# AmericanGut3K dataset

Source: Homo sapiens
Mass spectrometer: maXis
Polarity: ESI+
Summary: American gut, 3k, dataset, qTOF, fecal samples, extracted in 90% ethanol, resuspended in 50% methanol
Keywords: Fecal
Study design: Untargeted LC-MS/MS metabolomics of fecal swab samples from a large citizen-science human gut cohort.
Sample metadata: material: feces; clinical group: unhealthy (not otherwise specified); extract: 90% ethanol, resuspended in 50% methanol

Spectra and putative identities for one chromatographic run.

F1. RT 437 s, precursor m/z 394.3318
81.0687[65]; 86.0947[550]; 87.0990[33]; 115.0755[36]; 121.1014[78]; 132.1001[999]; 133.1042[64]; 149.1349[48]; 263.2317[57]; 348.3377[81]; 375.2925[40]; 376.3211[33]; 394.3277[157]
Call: Tentative: FA 18:2 amide of leucine (C24H43NO3, [M+H]+).

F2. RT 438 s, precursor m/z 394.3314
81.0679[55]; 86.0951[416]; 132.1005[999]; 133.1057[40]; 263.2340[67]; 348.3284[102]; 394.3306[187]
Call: Assigned ions: 263.2340 C18H31O+, 132.1005 C6H14NO2+, 86.0951 C5H12N+, 81.0679 C6H9+. The ion is C24H44NO3+. Likely class: Carboxylic acids and derivatives.

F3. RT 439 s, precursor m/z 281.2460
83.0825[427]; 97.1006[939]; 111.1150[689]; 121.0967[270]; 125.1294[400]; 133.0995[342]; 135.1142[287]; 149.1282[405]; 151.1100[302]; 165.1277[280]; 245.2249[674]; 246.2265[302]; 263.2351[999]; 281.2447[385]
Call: The ion is C18H33O2+. Likely class: Fatty Acyls.

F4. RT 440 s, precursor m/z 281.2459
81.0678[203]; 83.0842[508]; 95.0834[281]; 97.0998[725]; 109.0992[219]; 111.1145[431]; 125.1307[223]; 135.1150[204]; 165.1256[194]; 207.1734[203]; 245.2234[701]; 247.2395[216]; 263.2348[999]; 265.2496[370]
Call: C18H33O2+; most likely C18H32O2 as [M+H]+. No structure assigned.

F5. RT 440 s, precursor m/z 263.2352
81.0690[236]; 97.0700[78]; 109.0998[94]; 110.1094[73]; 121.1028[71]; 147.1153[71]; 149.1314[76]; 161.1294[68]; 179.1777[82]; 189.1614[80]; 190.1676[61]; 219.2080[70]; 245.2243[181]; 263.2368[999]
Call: Peaks explained: 245.2243 C18H29+, 179.1777 C13H23+, 109.0998 C8H13+, 81.0690 C6H9+. The ion is C18H31O+. Possibly formed in the source.

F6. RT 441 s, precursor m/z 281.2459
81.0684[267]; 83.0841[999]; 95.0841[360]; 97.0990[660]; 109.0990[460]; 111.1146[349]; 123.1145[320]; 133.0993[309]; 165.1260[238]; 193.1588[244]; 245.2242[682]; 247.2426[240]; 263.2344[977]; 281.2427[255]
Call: The ion is C18H33O2+. Likely class: Fatty Acyls.

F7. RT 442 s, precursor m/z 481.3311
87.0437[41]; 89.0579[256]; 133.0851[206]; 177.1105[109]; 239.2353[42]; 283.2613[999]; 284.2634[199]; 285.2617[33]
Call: Unknown.

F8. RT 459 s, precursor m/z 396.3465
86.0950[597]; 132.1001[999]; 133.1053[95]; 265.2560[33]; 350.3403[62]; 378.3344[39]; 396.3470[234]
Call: FA 18:1 amide of leucine, C24H45NO3, [M+H]+ (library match).

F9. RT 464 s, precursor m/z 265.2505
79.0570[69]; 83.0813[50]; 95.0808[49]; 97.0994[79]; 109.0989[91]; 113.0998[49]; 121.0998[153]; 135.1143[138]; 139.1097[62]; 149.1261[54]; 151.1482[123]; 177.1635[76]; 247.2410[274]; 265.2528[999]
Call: Fragments: 247.2410 C18H31+, 151.1482 C11H19+, 135.1143 C10H15+, 121.0998 C9H13+. The ion is C18H33O+.

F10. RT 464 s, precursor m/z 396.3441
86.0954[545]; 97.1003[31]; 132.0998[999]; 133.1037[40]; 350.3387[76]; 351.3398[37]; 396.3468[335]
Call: [M+H]+ of FA 18:1 amide of leucine, C24H45NO3; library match, given at the level the spectrum supports. The chain is known only by its carbons and double bonds. Class: N-acyl amide.

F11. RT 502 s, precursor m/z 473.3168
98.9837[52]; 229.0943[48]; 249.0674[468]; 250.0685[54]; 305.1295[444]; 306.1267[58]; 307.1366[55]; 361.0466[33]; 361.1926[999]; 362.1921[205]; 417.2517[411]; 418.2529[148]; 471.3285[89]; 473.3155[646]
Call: Peaks explained: 417.2517 C25H38O3P+, 361.1926 C21H30O3P+, 305.1295 C17H22O3P+, 229.0943 C11H18O3P+. C29H46O3P+; most likely C29H45O3P as [M+H]+. No structure assigned. Likely class: Benzene and substituted derivatives.
Chance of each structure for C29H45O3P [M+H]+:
  CC(C)(C)c1ccc(OP(C)(=O)Oc2ccc(C(C)(C)C)cc2C(C)(C)C)c(C(C)(C)C)c1 (0.25)
  bis(2,4-ditert-butylphenyl) methyl phosphite, COP(Oc1ccc(C(C)(C)C)cc1C(C)(C)C)Oc1ccc(C(C)(C)C)cc1C(C)(C)C (0.14)
  Cc1cc(C(C)(C)C)c(OP(O)Oc2ccc(C(C)(C)C)cc2C(C)(C)C)c(C(C)(C)C)c1 (0.11)
  not listed (0.50)

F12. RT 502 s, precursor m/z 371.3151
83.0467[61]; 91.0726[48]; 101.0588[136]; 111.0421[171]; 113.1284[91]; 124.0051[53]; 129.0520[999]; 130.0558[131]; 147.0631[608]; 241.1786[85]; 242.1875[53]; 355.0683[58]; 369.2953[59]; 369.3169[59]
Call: Fragments: 241.1786 C14H25O3+, 147.0631 C6H11O4+, 129.0520 C6H9O3+, 111.0421 C6H7O2+, 101.0588 C5H9O2+. Level 3: C22H42O4 | [M+H]+ | Di(2-ethylhexyl) adipate or isomer | CCCCC(CC)COC(=O)CCCCC(=O)OCC(CC)CCCC

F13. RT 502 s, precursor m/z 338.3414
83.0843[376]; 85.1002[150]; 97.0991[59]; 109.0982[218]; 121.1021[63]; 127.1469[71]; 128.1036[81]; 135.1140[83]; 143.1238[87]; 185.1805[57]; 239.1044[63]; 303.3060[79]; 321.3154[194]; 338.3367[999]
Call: The ion is C22H44NO+.

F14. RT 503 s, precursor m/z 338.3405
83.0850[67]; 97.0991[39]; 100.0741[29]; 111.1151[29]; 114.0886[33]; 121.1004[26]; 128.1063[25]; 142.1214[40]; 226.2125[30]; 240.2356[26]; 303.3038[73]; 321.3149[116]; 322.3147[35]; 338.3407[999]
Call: [M+H]+ of FA 22:1 amide, C22H43NO; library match, given at the level the spectrum supports. Double-bond position and branching are not determined.

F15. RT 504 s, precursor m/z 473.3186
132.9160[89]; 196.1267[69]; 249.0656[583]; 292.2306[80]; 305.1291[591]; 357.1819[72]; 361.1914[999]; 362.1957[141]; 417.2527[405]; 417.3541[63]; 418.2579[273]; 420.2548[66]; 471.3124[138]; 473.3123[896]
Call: Fragment formulas: 417.2527 C25H38O3P+, 361.1914 C21H30O3P+, 305.1291 C17H22O3P+. C29H46O3P+; most likely C29H45O3P as [M+H]+. No structure assigned.
Chance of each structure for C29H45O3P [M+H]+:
  CC(C)(C)c1ccc(OP(C)(=O)Oc2ccc(C(C)(C)C)cc2C(C)(C)C)c(C(C)(C)C)c1 (0.25)
  bis(2,4-ditert-butylphenyl) methyl phosphite, COP(Oc1ccc(C(C)(C)C)cc1C(C)(C)C)Oc1ccc(C(C)(C)C)cc1C(C)(C)C (0.14)
  Cc1cc(C(C)(C)C)c(OP(O)Oc2ccc(C(C)(C)C)cc2C(C)(C)C)c(C(C)(C)C)c1 (0.11)
  not listed (0.50)

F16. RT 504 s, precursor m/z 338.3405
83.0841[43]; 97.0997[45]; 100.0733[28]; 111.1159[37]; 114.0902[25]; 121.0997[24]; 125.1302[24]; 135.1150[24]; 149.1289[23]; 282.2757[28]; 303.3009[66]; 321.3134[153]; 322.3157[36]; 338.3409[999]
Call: Fragment formulas: 321.3134 C22H41O+, 282.2757 C18H36NO+, 111.1159 C8H15+, 100.0733 C5H10NO+, 97.0997 C7H13+, 83.0841 C6H11+. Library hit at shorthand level: FA 22:1 amide | C22H43NO | [M+H]+. Double-bond position and branching are not determined. Compound class: fatty acid amide.

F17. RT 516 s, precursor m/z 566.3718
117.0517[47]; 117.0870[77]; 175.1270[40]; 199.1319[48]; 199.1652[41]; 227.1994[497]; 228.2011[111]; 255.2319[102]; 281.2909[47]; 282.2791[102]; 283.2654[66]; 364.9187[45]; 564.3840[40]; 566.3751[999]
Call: Not annotated.

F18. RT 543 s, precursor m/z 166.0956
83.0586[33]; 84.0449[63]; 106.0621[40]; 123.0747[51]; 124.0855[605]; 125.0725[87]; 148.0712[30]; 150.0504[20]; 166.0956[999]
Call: C8H12N3O+; most likely C8H11N3O as [M+H]+. No structure assigned.
Chance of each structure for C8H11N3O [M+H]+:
  N-(4,6-dimethylpyrimidin-2-yl)acetamide, CC(=O)Nc1nc(C)cc(C)n1 (0.05)
  N-(2,5-dimethylpyrimidin-4-yl)acetamide, CC(=O)Nc1nc(C)ncc1C (in silico) (0.05)
  not listed (0.90)

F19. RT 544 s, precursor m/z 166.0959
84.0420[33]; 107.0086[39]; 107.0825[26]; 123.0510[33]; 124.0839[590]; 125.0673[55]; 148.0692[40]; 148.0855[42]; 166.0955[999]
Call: Assigned ions: 148.0855 C8H10N3+, 124.0839 C6H10N3+, 84.0420 C4H6NO+. C8H12N3O+; most likely C8H11N3O as [M+H]+. No structure assigned. Likely class: Organonitrogen compounds.
Chance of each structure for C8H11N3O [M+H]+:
  N-(4,6-dimethylpyrimidin-2-yl)acetamide, CC(=O)Nc1nc(C)cc(C)n1 (0.05)
  N-(2,5-dimethylpyrimidin-4-yl)acetamide, CC(=O)Nc1nc(C)ncc1C (in silico) (0.05)
  not listed (0.90)

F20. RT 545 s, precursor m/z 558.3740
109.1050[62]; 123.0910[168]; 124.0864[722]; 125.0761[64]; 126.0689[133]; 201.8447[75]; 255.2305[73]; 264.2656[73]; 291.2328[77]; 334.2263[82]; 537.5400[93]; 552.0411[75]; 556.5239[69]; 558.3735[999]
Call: No confident match or formula.

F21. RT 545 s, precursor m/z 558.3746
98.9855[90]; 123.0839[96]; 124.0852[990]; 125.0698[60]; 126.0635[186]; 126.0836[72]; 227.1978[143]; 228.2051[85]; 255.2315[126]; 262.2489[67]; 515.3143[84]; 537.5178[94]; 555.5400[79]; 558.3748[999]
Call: No confident match or formula.

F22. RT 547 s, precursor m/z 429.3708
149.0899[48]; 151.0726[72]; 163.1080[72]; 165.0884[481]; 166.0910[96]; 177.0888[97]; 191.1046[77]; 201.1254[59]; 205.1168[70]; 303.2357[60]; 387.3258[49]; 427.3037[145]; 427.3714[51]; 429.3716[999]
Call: Peaks explained: 387.3258 C26H43O2+, 201.1254 C14H17O+, 191.1046 C12H15O2+, 177.0888 C11H13O2+, 165.0884 C10H13O2+, 151.0726 C9H11O2+. The ion is C29H49O2+.

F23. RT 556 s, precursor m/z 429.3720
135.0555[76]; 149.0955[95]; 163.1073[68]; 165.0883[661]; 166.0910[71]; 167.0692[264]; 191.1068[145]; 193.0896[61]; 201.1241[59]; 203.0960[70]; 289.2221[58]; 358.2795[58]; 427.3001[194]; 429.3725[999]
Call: Fragments: 191.1068 C12H15O2+, 165.0883 C10H13O2+. The ion is C29H49O2+.

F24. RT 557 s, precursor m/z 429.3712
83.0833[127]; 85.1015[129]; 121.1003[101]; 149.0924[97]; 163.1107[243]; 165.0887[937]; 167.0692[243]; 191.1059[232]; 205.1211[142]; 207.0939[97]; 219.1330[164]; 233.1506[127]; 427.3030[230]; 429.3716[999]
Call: The ion is C29H49O2+.

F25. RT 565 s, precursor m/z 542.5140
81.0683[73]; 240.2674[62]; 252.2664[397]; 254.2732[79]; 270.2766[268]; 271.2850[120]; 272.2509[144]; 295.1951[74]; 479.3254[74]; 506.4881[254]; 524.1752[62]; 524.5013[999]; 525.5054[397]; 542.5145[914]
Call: C33H68NO4+; most likely C33H67NO4 as [M+H]+. No structure assigned. Likely class: Sphingolipids.

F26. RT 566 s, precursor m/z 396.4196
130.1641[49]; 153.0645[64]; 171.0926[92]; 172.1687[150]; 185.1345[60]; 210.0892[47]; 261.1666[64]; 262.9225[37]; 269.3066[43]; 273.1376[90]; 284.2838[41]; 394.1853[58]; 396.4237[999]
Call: Unknown.

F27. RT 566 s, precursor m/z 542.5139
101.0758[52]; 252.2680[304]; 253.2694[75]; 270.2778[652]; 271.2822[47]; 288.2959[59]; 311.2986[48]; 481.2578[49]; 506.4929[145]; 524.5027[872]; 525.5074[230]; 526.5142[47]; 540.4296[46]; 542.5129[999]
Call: C33H68NO4+; most likely C33H67NO4 as [M+H]+. No structure assigned. Likely class: Sphingolipids.

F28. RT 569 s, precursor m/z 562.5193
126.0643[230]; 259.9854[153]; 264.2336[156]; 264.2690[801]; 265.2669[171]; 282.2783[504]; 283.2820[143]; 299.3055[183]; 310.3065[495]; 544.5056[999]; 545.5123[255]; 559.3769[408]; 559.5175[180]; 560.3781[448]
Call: Fragments are those of a ceramide. Mass fits Cer 18:1;O2/18:2, C36H67NO3, as [M+H]+. Double-bond positions are not determined.

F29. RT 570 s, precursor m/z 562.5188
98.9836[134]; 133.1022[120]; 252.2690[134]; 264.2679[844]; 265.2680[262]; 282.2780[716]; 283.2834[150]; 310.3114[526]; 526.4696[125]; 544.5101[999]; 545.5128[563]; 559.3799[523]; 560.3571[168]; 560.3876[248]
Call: Level 3: Cer 18:1;O2/18:2 | C36H67NO3 | [M+H]+. Double-bond positions are not determined.

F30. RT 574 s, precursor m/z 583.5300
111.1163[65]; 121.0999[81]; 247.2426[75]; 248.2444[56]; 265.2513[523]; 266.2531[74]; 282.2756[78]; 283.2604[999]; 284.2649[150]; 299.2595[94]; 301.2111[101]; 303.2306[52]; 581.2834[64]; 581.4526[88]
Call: Peaks explained: 283.2604 C18H35O2+, 265.2513 C18H33O+, 121.0999 C9H13+, 111.1163 C8H15+. C36H71O5+; most likely C36H70O5 as [M+H]+. No structure assigned. Likely class: Fatty Acyls.
Chance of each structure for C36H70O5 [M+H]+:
  12-(12-hydroxyoctadecanoyloxy)octadecanoic acid, CCCCCCC(O)CCCCCCCCCCC(=O)OC(CCCCCC)CCCCCCCCCCC(=O)O (0.13)
  12-(7-hydroxyoctadecanoyloxy)octadecanoic acid, CCCCCCCCCCCC(O)CCCCCC(=O)OC(CCCCCC)CCCCCCCCCCC(=O)O (0.06)
  not listed (0.81)
